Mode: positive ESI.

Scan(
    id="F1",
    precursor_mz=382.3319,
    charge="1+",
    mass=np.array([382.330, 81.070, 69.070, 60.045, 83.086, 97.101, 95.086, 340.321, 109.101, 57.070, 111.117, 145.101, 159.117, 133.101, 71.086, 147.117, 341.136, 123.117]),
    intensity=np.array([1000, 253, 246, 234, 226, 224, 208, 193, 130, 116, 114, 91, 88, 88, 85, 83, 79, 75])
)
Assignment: Peaks explained: 97.101 C7H13+, 95.086 C7H11+, 83.086 C6H11+, 81.070 C6H9+, 69.070 C5H9+, 60.045 C2H6NO+. C23H44NO3+ fits the precursor and fragments; [M+H]+ of C23H43NO3. Structure not assigned. tR 9.0 min.

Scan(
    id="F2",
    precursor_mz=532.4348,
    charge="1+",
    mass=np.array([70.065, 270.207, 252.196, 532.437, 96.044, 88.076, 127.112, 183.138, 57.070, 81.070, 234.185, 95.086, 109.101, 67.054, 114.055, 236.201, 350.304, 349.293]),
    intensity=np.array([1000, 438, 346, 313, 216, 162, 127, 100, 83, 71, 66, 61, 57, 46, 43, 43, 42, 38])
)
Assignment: Fragment formulas: 270.207 C15H28NO3+, 252.196 C15H26NO2+, 96.044 C5H6NO+, 70.065 C4H8N+. Ion formula C33H58NO4+; adduct and structure open. tR 9.1 min.

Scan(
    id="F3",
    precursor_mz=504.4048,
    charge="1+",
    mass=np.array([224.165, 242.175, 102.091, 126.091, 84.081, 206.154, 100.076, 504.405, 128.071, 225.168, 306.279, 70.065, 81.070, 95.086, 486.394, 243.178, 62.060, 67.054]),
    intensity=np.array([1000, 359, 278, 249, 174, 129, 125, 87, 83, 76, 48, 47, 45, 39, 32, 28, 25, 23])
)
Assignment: Fragment formulas: 242.175 C13H24NO3+, 224.165 C13H22NO2+, 102.091 C5H12NO+. Best ion formula, uncertain: C31H54NO4+. tR 9.2 min.

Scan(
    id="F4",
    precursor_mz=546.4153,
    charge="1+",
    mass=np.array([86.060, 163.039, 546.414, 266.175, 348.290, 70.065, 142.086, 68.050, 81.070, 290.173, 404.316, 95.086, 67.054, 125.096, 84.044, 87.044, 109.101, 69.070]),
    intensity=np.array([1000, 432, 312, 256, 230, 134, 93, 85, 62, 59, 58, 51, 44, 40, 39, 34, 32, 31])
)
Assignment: Assigned ions: 163.039 C9H7O3+, 86.060 C4H8NO+. Ion formula C33H56NO5+; adduct and structure open. tR 9.3 min.

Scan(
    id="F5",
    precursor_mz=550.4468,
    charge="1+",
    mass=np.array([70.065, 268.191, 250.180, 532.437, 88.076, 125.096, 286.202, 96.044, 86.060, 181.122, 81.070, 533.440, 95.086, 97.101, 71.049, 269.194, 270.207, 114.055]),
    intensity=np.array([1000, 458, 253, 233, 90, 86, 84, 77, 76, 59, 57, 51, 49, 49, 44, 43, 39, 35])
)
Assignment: Fragments: 268.191 C15H26NO3+, 250.180 C15H24NO2+, 70.065 C4H8N+. Ion C33H60NO5+, likely [M+H]+ of C33H59NO5; structure open. tR 9.2 min.

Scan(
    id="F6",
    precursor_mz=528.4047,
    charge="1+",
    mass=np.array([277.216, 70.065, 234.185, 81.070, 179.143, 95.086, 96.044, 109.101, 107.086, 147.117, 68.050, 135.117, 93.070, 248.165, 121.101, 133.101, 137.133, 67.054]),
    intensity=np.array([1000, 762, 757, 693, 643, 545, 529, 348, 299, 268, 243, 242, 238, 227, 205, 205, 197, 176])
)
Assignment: Fragments: 277.216 C18H29O2+, 234.185 C15H24NO+, 81.070 C6H9+, 70.065 C4H8N+. Ion formula C33H54NO4+; adduct and structure open. tR 8.9 min.

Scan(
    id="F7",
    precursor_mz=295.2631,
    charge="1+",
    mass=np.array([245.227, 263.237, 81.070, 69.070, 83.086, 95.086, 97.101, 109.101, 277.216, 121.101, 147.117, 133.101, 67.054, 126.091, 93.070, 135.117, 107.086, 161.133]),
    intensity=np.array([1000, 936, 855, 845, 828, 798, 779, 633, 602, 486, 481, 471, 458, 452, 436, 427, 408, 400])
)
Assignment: Main product ions: 263.237 C18H31O+, 245.227 C18H29+, 81.070 C6H9+, 69.070 C5H9+. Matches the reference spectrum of FA 18:1;O methyl ester: C19H36O3, ion [M+H-H2O]+. Class: fatty acid ester. tR 9.1 min.

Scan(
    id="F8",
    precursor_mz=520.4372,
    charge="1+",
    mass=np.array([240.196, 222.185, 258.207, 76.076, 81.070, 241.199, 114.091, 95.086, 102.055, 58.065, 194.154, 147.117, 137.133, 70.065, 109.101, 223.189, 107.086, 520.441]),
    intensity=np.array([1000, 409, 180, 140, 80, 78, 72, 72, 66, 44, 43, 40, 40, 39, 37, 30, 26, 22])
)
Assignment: Formula C32H57NO4 ([M+H]+), rings plus double bonds: 5. No structure assigned. tR 9.2 min.

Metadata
Source given for the study: Alternaria
Acquired on: Q Exactive
Sample metadata: method: C18 reverse phase, positive ESI, Q Exactive; extract: ethyl acetate; material: fungal culture extract; time: 3 weeks
Title: Chemical and Genetic Fungal Diversity
